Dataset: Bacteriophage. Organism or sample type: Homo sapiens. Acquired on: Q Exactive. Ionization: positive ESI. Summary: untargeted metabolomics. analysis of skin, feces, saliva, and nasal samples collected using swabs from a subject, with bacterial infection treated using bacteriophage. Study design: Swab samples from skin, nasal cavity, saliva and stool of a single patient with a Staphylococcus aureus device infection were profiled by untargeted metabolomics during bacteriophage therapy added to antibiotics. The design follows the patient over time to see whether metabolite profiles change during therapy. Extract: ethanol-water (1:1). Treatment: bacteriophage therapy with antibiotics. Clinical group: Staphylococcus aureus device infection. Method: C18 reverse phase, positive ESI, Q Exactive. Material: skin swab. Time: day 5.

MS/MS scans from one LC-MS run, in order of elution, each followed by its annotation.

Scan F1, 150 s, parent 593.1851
175.0271: 5.9
205.0469: 28.8 C9H10NaO4+
219.0640: 7.1 C10H12NaO4+
220.0352: 6.4 C9H9NaO5+•
233.0436: 16.2
250.0822: 28.8 C11H15NaO5+•
251.0894: 21.6 C11H16NaO5+
365.0847: 14.9 C15H18NaO9+
396.8252: 5.9
593.1863: 100.0 C26H34NaO14+ precursor
Annotation: C26H34NaO14+; most likely C26H34O14 as [M+Na]+. No structure assigned.
Possible structures for C26H34O14 [M+Na]+ (probability): COc1cc(C(=O)OCC2OC(Oc3c(OC)cc(CC(O)CO)cc3OC)C(O)C(O)C2O)cc(OC)c1O (in silico) 0.11 | none of these 0.89

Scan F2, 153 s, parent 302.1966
70.0657: 2.0
72.0813: 3.9
81.0703: 2.0
86.0966: 9.7 C5H12N+
102.0918: 5.0 C5H12NO+
123.1168: 2.6
151.0388: 3.7
238.1807: 31.7 C14H24NO2+ (loss of CH2O2 + H2O)
256.1913: 100.0 C14H26NO3+ (loss of CH2O2)
302.1983: 26.8 C15H28NO5+ precursor
Annotation: C15H28NO5+; most likely C15H27NO5 as [M+H]+. No structure assigned.

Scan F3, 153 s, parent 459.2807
73.0653: 1.3
87.0444: 6.3 C4H7O2+
89.0600: 100.0 C4H9O2+ (piece *CCOCCO)
107.0705: 2.6
131.0708: 2.0
133.0862: 50.9 C6H13O3+ (piece *CCOCCOCCO)
177.1125: 10.0 C8H17O4+ (piece *CCOCCOCCOCCO)
Annotation: C20H42O11, seen as [M+H]+; assigned to decaethylene glycol, OCCOCCOCCOCCOCCOCCOCCOCCOCCOCCO. Class: Organooxygen compounds.
Possible structures for C20H42O11 [M+H]+ (probability): decaethylene glycol, OCCOCCOCCOCCOCCOCCOCCOCCOCCOCCO 0.92 | none of these 0.08

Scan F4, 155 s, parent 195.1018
79.0546: 4.5 C6H7+
103.0543: 4.6 C8H7+ (loss of C3H8O3)
105.0701: 7.4 C8H9+ (loss of C3H6O3)
107.0493: 100.0 C7H7O+ (loss of C4H8O2)
135.0806: 36.7 C9H11O+ (loss of C2H4O2)
154.0628: 7.4
163.0757: 67.4 C10H11O2+ (loss of CH4O)
167.0706: 51.8 C9H11O3+ (loss of C2H4)
180.0785: 10.5 C10H12O3+•
195.1020: 73.7 C11H15O3+ precursor
Annotation: Composition C11H15O3+; not identified further.
Possible structures for C11H14O3 [M+H]+ (probability): 2,6-Dimethoxy-4-(1-propenyl)phenol, CC=Cc1cc(OC)c(O)c(OC)c1 0.16 | none of these 0.84

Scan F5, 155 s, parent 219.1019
129.0701: 13.3 C10H9+ (loss of C3H6O3)
131.0858: 29.4 C10H11+ (loss of C3H4O3)
141.0701: 15.1 C11H9+ (loss of C2H6O3)
157.0652: 14.8 C11H9O+ (loss of C2H6O2)
159.0808: 37.8 C11H11O+ (loss of C2H4O2)
174.0679: 37.6 C11H10O2+•
187.0756: 16.3 C12H11O2+ (loss of CH4O)
189.0914: 92.7 C12H13O2+ (loss of CH2O)
201.0913: 33.9 C13H13O2+ (loss of H2O)
219.1020: 100.0 C13H15O3+ precursor
Annotation: Composition C13H15O3+; not identified further.

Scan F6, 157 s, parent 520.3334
73.0652: 1.4 C4H9O+
87.0443: 8.6 C4H7O2+
89.0599: 100.0 C4H9O2+ (piece *CCOCCO)
107.0704: 1.5
131.0706: 2.6 C6H11O3+
133.0861: 57.8 C6H13O3+ (piece *CCOCCOCCO)
175.0969: 1.5 C8H15O4+
177.1124: 14.7 C8H17O4+ (piece *CCOCCOCCOCCO)
221.1387: 1.9 C10H21O5+ (piece *CCOCCOCCOCCOCCO)
503.3067: 3.4 C22H47O12+ (loss of NH3)
Annotation: C22H46O12, seen as [M+NH4]+. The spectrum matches undecaethylene glycol, C(COCCO)OCCOCCOCCOCCOCCOCCOCCOCCOCCO (MSI level 2). (Organooxygen compounds)

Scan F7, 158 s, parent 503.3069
73.0651: 1.6
87.0443: 9.3 C4H7O2+
89.0600: 100.0 C4H9O2+ (piece *CCOCCO)
107.0706: 2.7 C4H11O3+ (piece *OCCOCCO)
131.0704: 2.6 C6H11O3+
133.0861: 52.9 C6H13O3+ (piece *CCOCCOCCO)
175.0979: 1.2
177.1124: 10.3 C8H17O4+ (piece *CCOCCOCCOCCO)
Annotation: C22H46O12, seen as [M+H]+. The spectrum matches undecaethylene glycol, OCCOCCOCCOCCOCCOCCOCCOCCOCCOCCOCCO (MSI level 2). Belongs to Organic oxygen compounds > Organooxygen compounds.

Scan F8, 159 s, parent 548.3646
73.0651: 2.0
87.0444: 7.3 C4H7O2+
89.0599: 100.0 C4H9O2+
107.0705: 4.0
131.0709: 3.9
133.0862: 73.3 C6H13O3+
177.1124: 23.4 C8H17O4+
221.1387: 4.0 C10H21O5+
503.3064: 7.9 C22H47O12+ (loss of C2H7N)
548.3623: 4.3 C24H54NO12+ precursor
Annotation: C24H54NO12+; most likely C24H50O12 as [M+NH4]+. No structure assigned. Class: Organooxygen compounds.
Possible structures for C24H50O12 [M+NH4]+ (probability): CCOCCOCCOCCOCCOCCOCCOCCOCCOCCOCCOCCO (in silico) 0.13 | none of these 0.87

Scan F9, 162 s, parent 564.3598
73.0653: 1.6 C4H9O+
87.0443: 9.8 C4H7O2+
89.0600: 100.0 C4H9O2+ (piece *CCOCCO)
107.0705: 2.1
131.0705: 3.6 C6H11O3+
133.0862: 56.2 C6H13O3+ (piece *CCOCCOCCO)
175.0967: 1.5 C8H15O4+
177.1125: 14.8 C8H17O4+ (piece *CCOCCOCCOCCO)
221.1387: 1.8 C10H21O5+ (piece *CCOCCOCCOCCOCCO)
547.3323: 1.9 C24H51O13+ (loss of NH3)
Annotation: dodecaethylene glycol, C24H50O13, [M+NH4]+, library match (level 2). SMILES OCCOCCOCCOCCOCCOCCOCCOCCOCCOCCOCCOCCO. Compound class: Organic oxygen compounds > Organooxygen compounds.

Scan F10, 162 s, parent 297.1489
99.0806: 19.6 C6H11O+
133.0649: 10.9 C9H9O+
211.0758: 31.2 C14H11O2+ (loss of C5H10O)
223.0765: 27.6 C15H11O2+ (loss of C4H10O)
223.1116: 19.7 C16H15O+ (loss of C3H6O2)
237.0916: 100.0 C16H13O2+ (loss of C3H8O)
251.1074: 12.4 C17H15O2+ (loss of C2H6O)
251.1437: 12.8 C18H19O+ (loss of CH2O2)
261.1282: 43.4 C19H17O+ (loss of 2 H2O)
279.1384: 88.7 C19H19O2+ (loss of H2O)
Annotation: Composition C19H21O3+; not identified further.

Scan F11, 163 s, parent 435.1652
107.0493: 13.5 C7H7O+
167.0706: 67.0 C9H11O3+
181.0499: 59.1 C9H9O4+
189.0550: 9.0 C11H9O3+
205.0863: 11.0 C12H13O3+
221.0812: 19.3 C12H13O4+
233.0813: 100.0 C13H13O4+
251.0918: 11.9 C13H15O5+
263.0920: 13.1 C14H15O5+
417.1552: 62.0 C22H25O8+ (loss of H2O)
Annotation: C22H27O9+; most likely C22H26O9 as [M+H]+. No structure assigned. Class: Furanoid lignans.
Possible structures for C22H26O9 [M+H]+ (probability): Ciwujiatone, COc1cc(C(=O)C2COC(c3cc(OC)c(O)c(OC)c3)C2CO)cc(OC)c1O 0.45 | COc1cc(C2OCC3C2COC3(O)c2cc(OC)c(O)c(OC)c2)cc(OC)c1O (in silico) 0.03 | none of these 0.52

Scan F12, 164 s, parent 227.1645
71.0496: 27.2 C4H7O+
99.0806: 37.7 C6H11O+
109.1014: 55.5 C8H13+
123.0806: 35.7 C8H11O+
125.0963: 96.4 C8H13O+
127.0754: 22.5 C7H11O2+
151.1120: 100.0 C10H15O+ (loss of C3H8O2)
169.1226: 24.6 C10H17O2+ (loss of C3H6O)
191.1431: 32.7 C13H19O+ (loss of 2 H2O)
209.1539: 56.2 C13H21O2+ (loss of H2O)
Annotation: C13H23O3+; most likely C13H22O3 as [M+H]+. No structure assigned.
Possible structures for C13H22O3 [M+H]+ (probability): 6,6-dimethyl-2,5,10-undecanetrione, CC(=O)CCCC(C)(C)C(=O)CCC(C)=O 0.16 | none of these 0.84

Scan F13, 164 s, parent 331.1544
137.0600: 54.4 C8H9O2+
151.0757: 100.0 C9H11O2+
163.0757: 23.4 C10H11O2+
189.0914: 37.2 C12H13O2+
195.0807: 15.1 C14H11O+
227.1072: 31.3 C15H15O2+
253.1230: 17.4 C17H17O2+ (loss of C2H6O3)
255.1022: 33.2 C16H15O3+ (loss of C3H8O2)
285.1124: 20.8 C17H17O4+ (loss of C2H6O)
287.1285: 35.0 C17H19O4+ (loss of C2H4O)
Annotation: Composition C19H23O5+; not identified further.

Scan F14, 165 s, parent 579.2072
103.0391: 6.6 C4H7O3+
123.0444: 5.9 C7H7O2+
167.0706: 100.0 C9H11O3+
173.0601: 24.3 C11H9O2+
181.0499: 30.2 C9H9O4+
233.0814: 11.6 C13H13O4+
235.0980: 7.5
387.1433: 13.9 C21H23O7+
417.1552: 9.1 C22H25O8+
579.2079: 11.0 C28H35O13+ precursor
Annotation: Composition C28H35O13+; not identified further. Class: Lignan glycosides.
Possible structures for C28H36O14 [M+H-H2O]+ (probability): COc1cc(C2OCC3(OC4OC(CO)C(O)C(O)C4O)C(c4cc(OC)c(O)c(OC)c4)OCC23)cc(OC)c1O 0.15 | none of these 0.85

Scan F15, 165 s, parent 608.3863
73.0652: 1.7 C4H9O+
87.0443: 11.3 C4H7O2+
89.0600: 100.0 C4H9O2+
107.0706: 2.4
117.0912: 1.4 C6H13O2+
131.0706: 3.6
133.0862: 49.5 C6H13O3+
175.0970: 1.9
177.1125: 12.3 C8H17O4+
221.1388: 2.1 C10H21O5+
Annotation: C26H54O14, [M+NH4]+: HO-PEG13-OH or an isomer (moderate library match). OCCOCCOCCOCCOCCOCCOCCOCCOCCOCCOCCOCCOCCO

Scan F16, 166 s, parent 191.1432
105.0701: 20.2 C8H9+ (loss of C5H10O)
107.0857: 20.8 C8H11+ (loss of C5H8O)
109.1014: 15.6 C8H13+ (loss of C5H6O)
119.0857: 17.0 C9H11+ (loss of C4H8O)
131.0857: 31.1 C10H11+ (loss of C3H8O)
133.1014: 75.8 C10H13+ (loss of C3H6O)
135.0806: 40.8 C9H11O+ (loss of C4H8)
149.1328: 22.3 C11H17+ (loss of C2H2O)
173.1328: 55.0 C13H17+ (loss of H2O)
191.1433: 100.0 C13H19O+ precursor
Annotation: Composition C13H19O+; not identified further.

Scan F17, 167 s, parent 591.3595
73.0652: 1.2
87.0444: 12.0 C4H7O2+
89.0600: 100.0 C4H9O2+ (piece *CCOCCO)
107.0705: 3.7
131.0707: 3.9 C6H11O3+
133.0862: 54.9 C6H13O3+ (piece *CCOCCOCCO)
175.0969: 1.8 C8H15O4+
177.1126: 10.0 C8H17O4+ (piece *CCOCCOCCOCCO)
181.0494: 2.2
287.0523: 1.2
Annotation: C26H54O14, seen as [M+H]+. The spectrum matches HO-PEG13-OH, OCCOCCOCCOCCOCCOCCOCCOCCOCCOCCOCCOCCOCCO (MSI level 2).

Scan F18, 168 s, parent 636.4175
53.9721: 3.9
75.0681: 4.6
87.0444: 11.9 C4H7O2+
89.0600: 100.0 C4H9O2+
114.9138: 5.0
133.0862: 70.3 C6H13O3+
177.1128: 22.8 C8H17O4+
262.7126: 5.5
Annotation: C28H62NO14+; most likely C28H58O14 as [M+NH4]+. No structure assigned. Class: Organooxygen compounds.
Possible structures for C28H58O14 [M+NH4]+ (probability): CCOCCOCCOCCOCCOCCOCCOCCOCCOCCOCCOCCOCCOCCO 0.19 | OCCOCCOCCOCCOCCOCCOCCCCOCCOCCOCCOCCOCCOCCO (in silico) 0.13 | none of these 0.68

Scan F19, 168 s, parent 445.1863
123.0442: 100.0 C7H7O2+
147.0443: 19.0 C9H7O2+
151.0392: 59.7 C8H7O3+
163.0393: 30.7 C9H7O3+
165.0550: 15.4 C9H9O3+
247.1334: 41.5 C15H19O3+
275.1284: 48.1 C16H19O4+
285.0764: 16.2 C16H13O5+
293.1389: 56.8 C16H21O5+
303.0869: 35.3 C16H15O6+
Annotation: Composition C24H29O8+; not identified further. Class: Flavonoids.

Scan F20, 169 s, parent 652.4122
73.0652: 2.2 C4H9O+
87.0444: 14.9 C4H7O2+
89.0600: 100.0 C4H9O2+
107.0706: 2.5
117.0914: 1.7 C6H13O2+
131.0705: 3.9 C6H11O3+
133.0862: 52.2 C6H13O3+
175.0970: 2.1 C8H15O4+
177.1126: 12.3 C8H17O4+
221.1387: 1.4 C10H21O5+
Annotation: [M+NH4]+ of C28H58O15. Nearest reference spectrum HO-PEG14-OH, O(CCOCCOCCOCCOCCO)CCOCCOCCOCCOCCOCCOCCOCCOCCO; the fit is partial, so an isomer is as likely.

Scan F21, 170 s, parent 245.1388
55.0548: 21.1 C4H7+
57.0341: 16.3 C3H5O+
67.0547: 12.4 C5H7+
83.0858: 26.1 C6H11+
97.1014: 84.2 C7H13+
107.0857: 22.8 C8H11+
125.0963: 100.0 C8H13O+
171.1018: 16.0 C9H15O3+ (loss of C3H6O2)
189.1124: 77.5 C9H17O4+ (loss of C3H4O)
245.1387: 63.1 C12H21O5+ precursor
Annotation: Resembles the [M+H]+ spectrum of Diethyl 2-methyl-3-oxosuccinate (CCOC(=O)C(=O)C(C)C(=O)OCC, m/z 203.0914); the precursor differs by +C3H6. That gives C12H20O5 ([M+H]+). Treat the relationship as a lead only.

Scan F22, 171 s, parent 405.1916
107.0492: 6.0 C7H7O+
131.0493: 6.9 C9H7O+
133.0649: 4.7 C9H9O+
151.0756: 4.1 C9H11O2+
161.0600: 9.1 C10H9O2+
163.0757: 18.8 C10H11O2+
167.0705: 100.0 C9H11O3+
179.0704: 2.8
181.0861: 5.7 C10H13O3+
193.0862: 22.1 C11H13O3+
Annotation: Composition C22H29O7+; not identified further.

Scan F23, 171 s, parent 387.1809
131.0494: 21.2 C9H7O+
151.0757: 18.6 C9H11O2+
161.0601: 28.0 C10H9O2+
163.0757: 65.8 C10H11O2+
167.0706: 100.0 C9H11O3+
181.0862: 27.7 C10H13O3+
193.0863: 80.0 C11H13O3+
323.1284: 14.7 C20H19O4+ (loss of C2H8O2)
355.1548: 29.8 C21H23O5+ (loss of CH4O)
387.1810: 16.3 C22H27O6+ precursor
Annotation: Composition C22H27O6+; not identified further.
Possible structures for C22H28O7 [M+H-H2O]+ (probability): COCC=Cc1ccc(OC(CO)Cc2cc(OC)c(O)c(OC)c2)c(OC)c1 (in silico) 0.12 | COCC=Cc1ccc(OC(COC)C(O)c2ccc(O)c(OC)c2)c(OC)c1 0.08 | none of these 0.80

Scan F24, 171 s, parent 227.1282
55.0549: 10.4 C4H7+
67.0547: 13.4 C5H7+
83.0495: 7.2 C5H7O+
83.0859: 8.0 C6H11+
97.1014: 35.9 C7H13+
107.0858: 14.0 C8H11+
125.0964: 53.5 C8H13O+
171.1018: 6.8 C9H15O3+ (loss of C3H4O)
189.1126: 29.0 C9H17O4+ (loss of C3H2)
227.1283: 100.0 C12H19O4+ precursor
Annotation: Composition C12H19O4+; not identified further. May be an in-source fragment.

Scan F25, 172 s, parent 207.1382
71.0496: 4.0 C4H7O+
107.0857: 4.9 C8H11+
119.0858: 4.5 C9H11+ (loss of C4H8O2)
121.0650: 5.0 C8H9O+ (loss of C5H10O)
147.1171: 4.6 C11H15+ (loss of C2H4O2)
149.0964: 17.8 C10H13O+ (loss of C3H6O)
165.1278: 4.0 C11H17O+ (loss of C2H2O)
189.0914: 3.5
189.1277: 11.6 C13H17O+ (loss of H2O)
207.1384: 100.0 C13H19O2+ precursor
Annotation: C13H19O2+; most likely C13H18O2 as [M+H]+. No structure assigned.
Possible structures for C13H18O2 [M+H]+ (probability): 4-Oxo-b-ionone, CC(=O)C=CC1=C(C)C(=O)CCC1(C)C 0.07 | CC1=CCC2(O1)C(C)=CC(=O)CC2(C)C 0.06 | 3,5,5-trimethyl-4-[(E)-3-oxobut-1-enyl]cyclohex-3-en-1-one, CC(=O)C=CC1=C(C)CC(=O)CC1(C)C 0.05 | none of these 0.82

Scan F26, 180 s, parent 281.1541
107.0493: 100.0 C7H7O+
121.0650: 8.9 C8H9O+
123.0418: 1.9
133.0650: 75.5 C9H9O+
145.0651: 4.2 C10H9O+
147.0807: 44.7 C10H11O+
161.0964: 8.7 C11H13O+
173.0965: 3.9
187.1121: 42.1 C13H15O+ (loss of C6H6O)
281.1538: 12.3 C19H21O2+ precursor
Annotation: Composition C19H21O2+; not identified further.

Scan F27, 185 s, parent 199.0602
53.0392: 1.0 C4H5+
95.0493: 23.1 C6H7O+
121.0287: 1.3 C7H5O2+ (loss of C2H6O3)
123.0442: 17.2 C7H7O2+ (loss of C2H4O3)
125.0236: 2.2 C6H5O3+ (loss of C3H6O2)
140.0469: 100.0 C7H8O3+•
155.0705: 21.4 C8H11O3+ (loss of CO2)
167.0340: 2.0 C8H7O4+ (loss of CH4O)
181.0500: 5.3 C9H9O4+ (loss of H2O)
199.0602: 2.0 C9H11O5+ precursor
Annotation: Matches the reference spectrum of Syringic acid. Formula C9H10O5, ion [M+H]+, structure COc1cc(C(=O)O)cc(OC)c1O. Regioisomers cannot be ruled out by MS2. (Benzene and substituted derivatives)

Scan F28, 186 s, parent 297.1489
81.0702: 15.9 C6H9+
99.0806: 63.2 C6H11O+
199.0756: 28.2 C13H11O2+ (loss of C6H10O)
211.0756: 48.1 C14H11O2+ (loss of C5H10O)
213.0912: 21.8 C14H13O2+ (loss of C5H8O)
223.0758: 39.4 C15H11O2+ (loss of C4H10O)
237.0914: 100.0 C16H13O2+ (loss of C3H8O)
261.1273: 12.1 C19H17O+ (loss of 2 H2O)
279.1382: 78.0 C19H19O2+ (loss of H2O)
297.1489: 87.7 C19H21O3+ precursor
Annotation: Composition C19H21O3+; not identified further.

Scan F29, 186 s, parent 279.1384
197.0601: 7.6 C13H9O2+ (loss of C6H10)
199.0757: 7.9 C13H11O2+ (loss of C6H8)
211.0757: 11.7 C14H11O2+ (loss of C5H8)
223.0758: 33.9 C15H11O2+ (loss of C4H8)
225.0914: 8.9 C15H13O2+ (loss of C4H6)
233.0965: 5.8 C17H13O+ (loss of C2H6O)
237.0915: 28.0 C16H13O2+ (loss of C3H6)
251.1071: 17.6 C17H15O2+ (loss of C2H4)
261.1279: 20.5 C19H17O+ (loss of H2O)
279.1380: 100.0 C19H19O2+ precursor
Annotation: Composition C19H19O2+; not identified further.

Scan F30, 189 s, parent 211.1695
71.0496: 46.0 C4H7O+
95.0857: 28.6 C7H11+
99.0443: 34.7 C5H7O2+
105.0700: 47.0 C8H9+
107.0857: 100.0 C8H11+
133.1014: 33.2 C10H13+ (loss of C3H10O2)
135.1170: 42.1 C10H15+ (loss of C3H8O2)
153.0911: 57.9 C9H13O2+ (loss of C4H10)
175.1485: 53.2 C13H19+ (loss of 2 H2O)
193.1588: 28.0 C13H21O+ (loss of H2O)
Annotation: C13H23O2+; most likely C13H22O2 as [M+H]+. No structure assigned.
Possible structures for C13H22O2 [M+H]+ (probability): CC(=O)CCC=C(C)CCC(=O)C(C)C (in silico) 0.09 | C=C1CCC(O)C(C)(C)C1CCC(C)=O 0.07 | 4-(4-hydroxy-2,6,6-trimethylcyclohexen-1-yl)butan-2-one, CC(=O)CCC1=C(C)CC(O)CC1(C)C 0.04 | none of these 0.80

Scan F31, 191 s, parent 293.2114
71.0495: 64.4 C4H7O+
93.0699: 56.8 C7H9+
99.0441: 82.4 C5H7O2+
107.0857: 71.6 C8H11+
123.0806: 100.0 C8H11O+
125.0599: 59.7 C7H9O2+
125.0963: 98.9 C8H13O+
127.1119: 59.9 C8H15O+
275.2013: 60.5 C18H27O2+ (loss of H2O)
293.2110: 58.2 C18H29O3+ precursor
Annotation: Composition C18H29O3+; not identified further. Class: Fatty Acyls.

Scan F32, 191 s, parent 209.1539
55.0184: 46.4 C3H3O+
71.0495: 51.1 C4H7O+
121.0649: 65.3 C8H9O+ (loss of C5H12O)
123.0806: 79.7 C8H11O+ (loss of C5H10O)
133.1013: 53.0 C10H13+ (loss of C3H8O2)
149.0600: 96.4
151.1120: 100.0 C10H15O+ (loss of C3H6O)
177.0548: 86.5
191.1433: 41.0 C13H19O+ (loss of H2O)
209.1539: 83.4 C13H21O2+ precursor
Annotation: Composition C13H21O2+; not identified further.

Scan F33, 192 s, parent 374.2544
60.0813: 16.2 C3H10N+
85.0286: 36.4 C4H5O2+
107.0855: 17.8 C8H11+
125.0964: 12.2 C8H13O+
135.1169: 37.2 C10H15+
145.0497: 12.9 C6H9O4+
149.1328: 12.8 C11H17+
171.1384: 24.0 C10H19O2+
333.0625: 25.6
374.2549: 100.0 C19H36NO6+ precursor
Annotation: [M+H]+ of CAR 12:1;O2, C19H35NO6 (rule-based lipid annotation).

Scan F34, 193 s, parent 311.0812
92.0496: 17.3 C6H6N+
108.0445: 31.7 C6H6NO+
154.0614: 3.0 C6H8N3O2+
155.0691: 4.6
156.0116: 59.3 C6H6NO2S+
156.0770: 82.0 C6H10N3O2+
218.0233: 11.3 C6H8N3O4S+ (loss of C6H7N)
236.0339: 4.5
245.1036: 15.3 C12H13N4O2+ (loss of H2O2S)
311.0812: 100.0 C12H15N4O4S+ precursor
Annotation: Level 2: Sulfadimethoxine | C12H14N4O4S | [M+H]+ | COc1cc(NS(=O)(=O)c2ccc(N)cc2)nc(OC)n1 The isomer Sulfadoxine (COc1ncnc(NS(=O)(=O)c2ccc(N)cc2)c1OC) fits about as well. Belongs to Benzene and substituted derivatives.

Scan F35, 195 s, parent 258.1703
86.0603: 45.6 C4H8NO+
87.0441: 7.0 C4H7O2+
93.0700: 7.9 C7H9+
95.0856: 37.8 C7H11+
104.0707: 34.6 C4H10NO2+
109.1013: 18.2 C8H13+
119.0858: 14.6 C9H11+
137.0962: 22.3 C9H13O+
155.1069: 100.0 C9H15O2+
258.1704: 9.3 C13H24NO4+ precursor
Annotation: C13H24NO4+; most likely C13H23NO4 as [M+H]+. No structure assigned.

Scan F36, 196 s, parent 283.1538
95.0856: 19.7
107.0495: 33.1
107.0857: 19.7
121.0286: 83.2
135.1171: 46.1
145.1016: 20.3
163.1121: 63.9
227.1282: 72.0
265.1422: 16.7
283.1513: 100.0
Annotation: Unknown.

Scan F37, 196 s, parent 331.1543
137.0600: 74.4 C8H9O2+
151.0757: 100.0 C9H11O2+
161.0601: 31.7 C10H9O2+
189.0913: 40.6 C12H13O2+
227.1072: 33.5 C15H15O2+
253.0864: 48.2 C16H13O3+ (loss of C3H10O2)
255.1021: 27.7 C16H15O3+ (loss of C3H8O2)
285.1125: 30.0 C17H17O4+ (loss of C2H6O)
287.1284: 32.7 C17H19O4+ (loss of C2H4O)
331.1531: 30.7 C19H23O5+ precursor
Annotation: Composition C19H23O5+; not identified further.

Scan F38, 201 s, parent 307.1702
107.0494: 100.0 C7H7O+
121.0651: 8.3 C8H9O+
131.0494: 66.3 C9H7O+
133.0650: 35.2 C9H9O+
147.0807: 19.9 C10H11O+
159.0809: 32.5 C11H11O+
173.0965: 59.5 C12H13O+
187.1121: 36.9 C13H15O+
213.1278: 23.9 C15H17O+ (loss of C6H6O)
307.1696: 33.8 C21H23O2+ precursor
Annotation: Composition C21H23O2+; not identified further.
